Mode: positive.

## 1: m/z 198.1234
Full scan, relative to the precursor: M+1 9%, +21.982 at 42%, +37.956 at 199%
{58.066, 2.56},{60.081, 35.47} (C3H10N+ (loss of C6H6N2O2)),{95.061, 100.00} (C5H7N2+ (loss of C4H9NO2)),{96.064, 3.01},{137.068, 3.08},{138.052, 3.45},{154.134, 82.18} (C8H16N3+ (loss of CO2)),{155.137, 3.97},{179.090, 5.59},{198.124, 23.79} (C9H16N3O2+ (precursor))
Assignment: The ion is C9H16N3O2+. Class: Carboxylic acids and derivatives. Estimated probability 1.00. RT 1.4 min. CE 30.

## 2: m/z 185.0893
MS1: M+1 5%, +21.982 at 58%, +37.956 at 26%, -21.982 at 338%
{70.066, 3.14} (C4H8N+ (loss of C2H6NNaO3)),{84.045, 1.39},{84.960, 1.53},{98.985, 4.59},{121.076, 1.42},{126.055, 3.05} (C6H8NO2+ (loss of H6NNaO)),{128.071, 2.80} (C6H10NO2+ (loss of H4NNaO)),{137.071, 1.91},{140.070, 4.21},{149.071, 6.41},{150.052, 1.21},{167.079, 36.47} (C6H12N2NaO2+ (loss of H2O)),{168.063, 4.05} (C6H11NNaO3+ (loss of NH3)),{185.090, 100.00} (C6H14N2NaO3+ (precursor))
Assignment: Ion C6H14N2NaO3+, likely [M+Na]+ of C6H14N2O3; structure open. Estimated probability 0.91. RT 1.3 min. CE 30.

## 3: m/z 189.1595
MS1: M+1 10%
{60.056, 2.24},{60.081, 43.99} (C3H10N+ protonated trimethylamine),{72.081, 4.42},{84.081, 60.06} (C5H10N+ (loss of C4H11NO2)),{100.076, 3.29},{130.086, 100.00} (C6H12NO2+ (loss of C3H9N)),{131.089, 3.45},{144.138, 2.39} (C8H18NO+ (loss of CH3NO)),{149.023, 3.95},{171.149, 3.97},{189.160, 73.97} (C9H21N2O2+ (precursor))
Assignment: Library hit: Nepsilon,nepsilon,nepsilon-trimethyllysine; C9H20N2O2; [M+H]+; C[N+](C)(C)CCCCC(N)C(=O)[O-]. Compound class: Carboxylic acids and derivatives. RT 1.4 min. CE 30.

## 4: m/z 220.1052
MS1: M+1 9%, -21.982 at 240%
{62.982, 4.60},{84.081, 2.26},{117.042, 46.04} (C5H6N2Na+ (loss of C4H9NO2)),{120.102, 3.56},{133.037, 100.00} (C5H6N2NaO+ (loss of C4H9NO)),{134.041, 3.24},{146.069, 41.55} (C6H9N3Na+ (loss of C3H6O2)),{159.050, 22.23},{160.084, 32.76} (C7H11N3Na+ (loss of C2H4O2)),{161.092, 25.78},{176.080, 4.93} (C7H11N3NaO+ (loss of C2H4O)),{176.116, 19.47} (C8H15N3Na+ (loss of CO2)),{177.061, 12.24},{220.105, 42.19} (C9H15N3NaO2+ (precursor))
Assignment: Ion C9H15N3NaO2+, likely [M+Na]+ of C9H15N3O2; structure open. Class: Carboxylic acids and derivatives. Estimated probability 0.97. RT 1.4 min. CE 30.
Possible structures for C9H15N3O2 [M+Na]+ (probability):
  0.35 Hercynine, C[N+](C)(C)C(Cc1cnc[nH]1)C(=O)[O-]
  0.10 2-[ethyl(methyl)amino]-3-(1H-imidazol-5-yl)propanoic acid, CCN(C)C(Cc1cnc[nH]1)C(=O)O
  0.55 other

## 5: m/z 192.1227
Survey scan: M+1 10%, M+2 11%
{57.034, 2.01} (C3H5O+ (loss of C5H13NO3)),{60.081, 11.58} (C3H10N+ (loss of C5H8O4)),{73.029, 1.46},{85.029, 1.65},{102.092, 43.53} (C5H12NO+ (loss of C3H6O3)),{103.095, 1.33},{115.039, 2.21} (C5H7O3+ (loss of C3H11NO)),{124.923, 0.90},{128.071, 3.05} (C6H10NO2+ (loss of C2H8O2)),{132.102, 1.24},{133.049, 3.23} (C5H9O4+ (loss of C3H9N)),{192.123, 100.00} (C8H18NO4+ (precursor))
Assignment: The ion is C8H18NO4+. Estimated probability 1.00. RT 1.4 min. CE 30.
Possible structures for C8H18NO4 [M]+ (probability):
  0.10 C[N+](C)(C)CC(O)C(O)C(O)C=O (in silico)
  0.05 C[N+](C)(C)CC1OC(O)C(O)C1O (in silico)
  0.85 other

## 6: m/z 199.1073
{69.070, 100.00} (C5H9+ (loss of C4H6N2O3)),{71.050, 9.39} (C4H7O+ (loss of C5H8N2O2)),{74.097, 47.39} (C4H12N+ (loss of C5H3NO3)),{88.969, 8.09},{100.076, 27.05} (C5H10NO+ (loss of C4H5NO2)),{111.117, 89.06} (C8H15+ (loss of CN2O3)),{128.951, 31.84},{135.945, 9.69},{146.961, 51.95},{153.956, 17.98},{154.041, 11.02},{158.961, 14.79},{176.972, 15.45},{199.108, 7.84} (C9H15N2O3+ (precursor))
Assignment: The ion is C9H15N2O3+. Estimated probability 0.90. RT 0.9 min. CE 30.

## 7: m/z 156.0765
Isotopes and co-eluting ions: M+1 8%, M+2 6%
{83.061, 2.14},{95.061, 5.71} (C5H7N2+ (loss of CH3NO2)),{110.071, 100.00} (C5H8N3+ histidine immonium),{111.075, 3.08},{156.077, 28.81} (C6H10N3O2+ (precursor))
Assignment: C6H9N3O2, seen as [M+H]+; assigned to histidine, NC(Cc1c[nH]cn1)C(=O)O. Class: Carboxylic acids and derivatives. Estimated probability 0.91. RT 1.3 min. CE 30.
Possible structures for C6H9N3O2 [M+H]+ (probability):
  0.91 histidine, NC(Cc1c[nH]cn1)C(=O)O
  0.09 other

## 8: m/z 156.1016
{74.097, 23.87} (C4H12N+ (loss of C4H2O2)),{84.045, 35.40} (C4H6NO+ (loss of C4H8O)),{110.060, 58.39} (C6H8NO+ (loss of C2H6O)),{113.964, 21.28},{115.964, 37.12},{128.071, 33.99} (C6H10NO2+ (loss of C2H4)),{128.107, 20.97} (C7H14NO+ (loss of CO)),{130.063, 22.39},{131.974, 21.69},{133.974, 42.01},{138.055, 42.78},{139.030, 35.87},{144.966, 31.93},{156.102, 100.00} (C8H14NO2+ (precursor))
Assignment: The ion is C8H14NO2+. Estimated probability 0.97. RT 0.9 min. CE 30.

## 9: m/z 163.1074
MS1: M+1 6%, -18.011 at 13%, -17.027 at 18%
{74.024, 7.95} (C2H4NO2+ (loss of C4H11NO)),{82.014, 4.08},{82.066, 41.09} (C5H8N+ (loss of CH7NO3)),{84.081, 6.52} (C5H10N+ (loss of CH5NO3)),{100.025, 25.12},{100.076, 28.91} (C5H10NO+ (loss of CH5NO2)),{118.035, 18.49},{127.087, 3.50},{128.071, 100.00} (C6H10NO2+ (loss of H2O + NH3)),{129.074, 4.35},{145.097, 15.93} (C6H13N2O2+ (loss of H2O)),{146.030, 4.04},{146.081, 13.15} (C6H12NO3+ (loss of NH3)),{163.108, 14.58} (C6H15N2O3+ (precursor))
Assignment: The ion is C6H15N2O3+. Class: Carboxylic acids and derivatives. Estimated probability 1.00. RT 1.2 min. CE 30.

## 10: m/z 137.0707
{55.019, 20.28} (C3H3O+ (loss of C4H6N2)),{67.055, 17.04} (C5H7+ (loss of C2H2N2O)),{73.065, 16.69},{81.070, 100.00} (C6H9+ (loss of CN2O)),{90.948, 28.36},{91.055, 53.75},{92.050, 16.41} (C6H6N+ (loss of CH3NO)),{93.070, 21.61},{95.086, 73.95},{108.958, 15.74},{109.065, 25.24},{110.060, 59.70} (C6H8NO+ (loss of HCN)),{120.045, 25.98} (C7H6NO+ (loss of NH3)),{137.070, 56.78} (C7H9N2O+ (precursor))
Assignment: The ion is C7H9N2O+. Estimated probability 0.99. RT 0.9 min. CE 30.

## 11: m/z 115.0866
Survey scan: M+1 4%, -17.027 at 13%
{70.066, 100.00} (C4H8N+ (loss of CH3NO)),{97.076, 2.00},{115.087, 8.04} (C5H11N2O+ (precursor))
Assignment: The ion is C5H11N2O+. Class: Carboxylic acids and derivatives. Estimated probability 1.00. RT 1.3 min. CE 30.
Possible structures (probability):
  0.34 3-aminopiperidin-2-one, NC1CCCNC1=O as [M+H]+
  0.28 Ornithine, NCCCC(N)C(=O)O as [M+H-H2O]+
  0.07 prolinamide, NC(=O)C1CCCN1 as [M+H]+
  0.31 other

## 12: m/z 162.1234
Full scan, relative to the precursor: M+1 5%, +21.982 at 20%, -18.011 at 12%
{102.092, 100.00} (C5H12NO+ (loss of CH4N2O)),{103.095, 3.99}
Assignment: The ion is C6H16N3O2+. Estimated probability 0.99. RT 1.4 min. CE 30.

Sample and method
Organism: Mus musculus
Mass spectrometer: Thermo Q Exactive Orbitrap
Material: kidney
Method: positive mode
Treatment: sham surgery
Strain: C57BL/6
Time: day 21 after surgery
Dataset: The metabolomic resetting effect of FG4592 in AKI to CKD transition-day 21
